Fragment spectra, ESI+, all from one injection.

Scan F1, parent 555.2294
strong (>30%): 244.0823 [C11H18NOS2+] 180.1383 [C11H18NO+] 178.1226 [C11H16NO+] 173.0089 [C7H9OS2+] 212.1104 [C11H18NOS+] 206.1172 [C12H16NO2+] 107.0490 [C7H7O+] 72.0804 [C4H10N+] 153.0656 [C7H9N2O2+] 285.1098 [C15H15N3O3+•] 278.1132 [C13H16N3O4+]
medium (5-30%): 240.1055 [C12H18NO2S+] 128.0525 [C6H10NS+] 141.0369 [C7H9OS+] 139.0211 [C7H7OS+] 146.0089 185.0375 210.0958 [C7H16NO6+] 272.0773 [C12H18NO2S2+] 145.0138 131.0695 239.0845
ID: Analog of Romidepsin (CC=C1NC(=O)C2CSSCCC=CC(CC(=O)NC(C(C)C)C(=O)N2)OC(=O)C(C(C)C)NC1=O); mass difference +14.0157, +CH2. Ion C25H39N4O6S2+, neutral C25H38N4O6S2. Treat the relationship as a lead only. Retention time: 872 s.

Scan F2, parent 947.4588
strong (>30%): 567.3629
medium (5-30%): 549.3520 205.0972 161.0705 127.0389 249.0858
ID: Unknown. Retention time: 873 s.

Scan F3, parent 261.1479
strong (>30%): 261.1486 [precursor] 201.1275 [C14H17O+ (loss of C2H4O2)] 187.1119 [C13H15O+ (loss of C3H6O2)] 229.1209 [C15H17O2+ (loss of CH4O)] 219.1365 [C14H19O2+ (loss of C2H2O)] 215.1425 [C15H19O+ (loss of CH2O2)] 205.1214 [C13H17O2+ (loss of C3H4O)] 201.0918 243.1376 [C16H19O2+ (loss of H2O)] 233.0971 159.0805 [C11H11O+ (loss of C5H10O2)] 191.1066 [C12H15O2+ (loss of C4H6O)] 159.1169 [C12H15+ (loss of C4H6O3)] 173.0958 [C12H13O+ (loss of C4H8O2)] 233.1313 183.1163 [C14H15+ (loss of C2H6O3)] 161.0968 246.1043 243.1736 173.1312 [C13H17+ (loss of C3H4O3)] 145.1000 [C11H13+ (loss of C5H8O3)] 246.1381
ID: Composition C16H21O3+; not identified further. Retention time: 878 s.

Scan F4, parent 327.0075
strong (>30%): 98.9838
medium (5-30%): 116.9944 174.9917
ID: Composition C9H19Cl3O4P+; not identified further. Class: Organic phosphoric acids and derivatives. Retention time: 917 s.
Structure candidates for C9H18Cl3O4P [M+H]+, most likely first: Tris(1-chloro-2-propyl)phosphate, CC(CCl)OP(=O)(OC(C)CCl)OC(C)CCl (0.28); bis(1-chloropropan-2-yl) 2-chloropropyl phosphate, CC(Cl)COP(=O)(OC(C)CCl)OC(C)CCl (0.05); Tris(2-chloropropyl) phosphate, CC(Cl)COP(=O)(OCC(C)Cl)OCC(C)Cl (0.04); not listed (0.63)

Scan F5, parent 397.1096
strong (>30%): 275.0369 [C14H11O4S+ (loss of C8H10O)] 301.1218 [C21H17O2+ (loss of CH4O3S)] 289.0523 [C15H13O4S+ (loss of C7H8O)] 397.1098 [precursor]
medium (5-30%): 315.1375 [C22H19O2+ (loss of H2O3S)] 137.0618 316.1459 [C22H20O2+•] 153.0002 [C7H5O2S+] 123.0463 [C4H11O2S+] 313.1220 [C22H17O2+ (loss of H4O3S)] 285.1261 [C21H17O+ (loss of CH4O4S)] 300.1144
weak (<5%): 285.0904 [C20H13O2+ (loss of C2H8O3S)] 194.0719
ID: Composition C22H21O5S+; not identified further. Retention time: 927 s.

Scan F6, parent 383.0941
strong (>30%): 365.0841 [C21H17O4S+ (loss of H2O)] 275.0372 [C14H11O4S+ (loss of C7H8O)]
medium (5-30%): 383.0941 [precursor] 301.1222 [C21H17O2+ (loss of H2O3S)] 287.1067 [C20H15O2+ (loss of CH4O3S)] 195.0803 [C14H11O+ (loss of C7H8O4S)]
ID: C21H19O5S+; most likely C21H18O5S as [M+H]+. No structure assigned. Retention time: 932 s.
Structure candidates for C21H18O5S [M+H]+, most likely first: CC1=CC(=O)C=CC1=C(c1ccc(O)cc1C)c1ccccc1S(=O)(=O)O (0.13); CC1=CC(=C(c2ccc(O)c(C)c2)c2ccccc2S(=O)(=O)O)C=CC1=O (0.12); cresol red, Cc1cc(C2(c3ccc(O)c(C)c3)OS(=O)(=O)c3ccccc32)ccc1O (0.05); not listed (0.70)

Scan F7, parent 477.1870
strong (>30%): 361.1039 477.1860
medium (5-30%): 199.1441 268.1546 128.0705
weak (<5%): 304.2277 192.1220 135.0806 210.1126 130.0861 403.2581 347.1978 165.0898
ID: Unassigned. Retention time: 959 s.

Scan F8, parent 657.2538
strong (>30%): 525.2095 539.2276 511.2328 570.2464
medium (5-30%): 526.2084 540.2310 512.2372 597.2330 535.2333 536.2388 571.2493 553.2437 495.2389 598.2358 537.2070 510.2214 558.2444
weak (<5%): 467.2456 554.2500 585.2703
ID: No annotation. Retention time: 967 s.

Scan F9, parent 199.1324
strong (>30%): 181.1222 [C11H17O2+ (loss of H2O)]
medium (5-30%): 125.0595 [C7H9O2+ (loss of C4H10O)] 199.1326 [precursor] 193.0646 187.0541
ID: Composition C11H19O3+; not identified further. Retention time: 968 s.

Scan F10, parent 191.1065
strong (>30%): 191.1062 [precursor]
medium (5-30%): 145.1010 [C11H13+ (loss of CH2O2)] 135.1166 [C10H15+ (loss of C2O2)] 173.0959 [C12H13O+ (loss of H2O)] 163.1117 [C11H15O+ (loss of CO)] 176.0831 [C11H12O2+•] 107.0853 [C8H11+ (loss of C4H4O2)] 123.0801 [C8H11O+ (loss of C4H4O)] 149.0957 [C10H13O+ (loss of C2H2O)]
weak (<5%): 121.1009 [C9H13+ (loss of C3H2O2)] 95.0852 [C7H11+ (loss of C5H4O2)] 95.0488 [C6H7O+ (loss of C6H8O)] 81.0332 [C5H5O+ (loss of C7H10O)] 135.0804 [C9H11O+ (loss of C3H4O)] 131.0853 [C10H11+ (loss of C2H4O2)] 117.0696 [C9H9+ (loss of C3H6O2)] 69.0332 [C4H5O+ (loss of C8H10O)] 105.0694 [C8H9+ (loss of C4H6O2)] 119.0852 [C9H11+ (loss of C3H4O2)] 121.0644 [C8H9O+ (loss of C4H6O)] 161.0957 [C11H13O+ (loss of CH2O)] 130.0773 [C10H10+•]
ID: C12H15O2+; most likely C12H14O2 as [M+H]+. No structure assigned. Retention time: 991 s.

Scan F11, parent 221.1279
strong (>30%): 165.0657 [C8H9N2O2+ (loss of C4H8)]
medium (5-30%): 221.1306 204.1255 [C12H16N2O+•]
ID: Composition C12H17N2O2+; not identified further. Retention time: 1020 s.
Structure candidates for C12H16N2O2 [M+H]+, most likely first: 2,2,4-trimethyl-6-nitro-3,4-dihydro-1H-quinoline, CC1CC(C)(C)Nc2ccc([N+](=O)[O-])cc21 (0.13); not listed (0.87)

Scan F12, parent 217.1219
strong (>30%): 217.1226 [precursor] 171.1167 [C13H15+ (loss of CH2O2)]
medium (5-30%): 199.1117 [C14H15O+ (loss of H2O)] 131.0854 [C10H11+ (loss of C4H6O2)] 173.1324 [C13H17+ (loss of CO2)] 145.1011 [C11H13+ (loss of C3H4O2)] 189.1273 [C13H17O+ (loss of CO)] 175.0752 [C11H11O2+ (loss of C3H6)] 143.0855 [C11H11+ (loss of C3H6O2)] 105.0697 [C8H9+ (loss of C6H8O2)] 129.0697 [C10H9+ (loss of C4H8O2)]
weak (<5%): 161.0599 [C10H9O2+ (loss of C4H8)] 157.1011 [C12H13+ (loss of C2H4O2)] 93.0696 [C7H9+ (loss of C7H8O2)] 119.0856 [C9H11+ (loss of C5H6O2)] 81.0696 [C6H9+ (loss of C8H8O2)] 117.0697 [C9H9+ (loss of C5H8O2)] 181.1011 [C14H13+ (loss of 2 H2O)] 189.0908 [C12H13O2+ (loss of C2H4)] 202.0776 156.0929 175.1116
ID: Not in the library, but it fragments like Dehydrocostus lactone (C=C1C(=O)OC2C1CCC(=C)C1CCC(=C)C12) offset by -14.0157 = -CH2. That gives C14H16O2 ([M+H]+). Probably one CH2 fewer (demethylated form or lower homolog); the site is not known. The link is tentative. Retention time: 1024 s.

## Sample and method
Source given for the study: environmental samples
Acquired on: Q Exactive
Preparation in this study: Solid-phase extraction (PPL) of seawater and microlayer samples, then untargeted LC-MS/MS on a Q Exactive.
Material: dissolved organic matter
Extract: solid-phase extraction (PPL)
Setting: seaspray mesocosm
Dataset: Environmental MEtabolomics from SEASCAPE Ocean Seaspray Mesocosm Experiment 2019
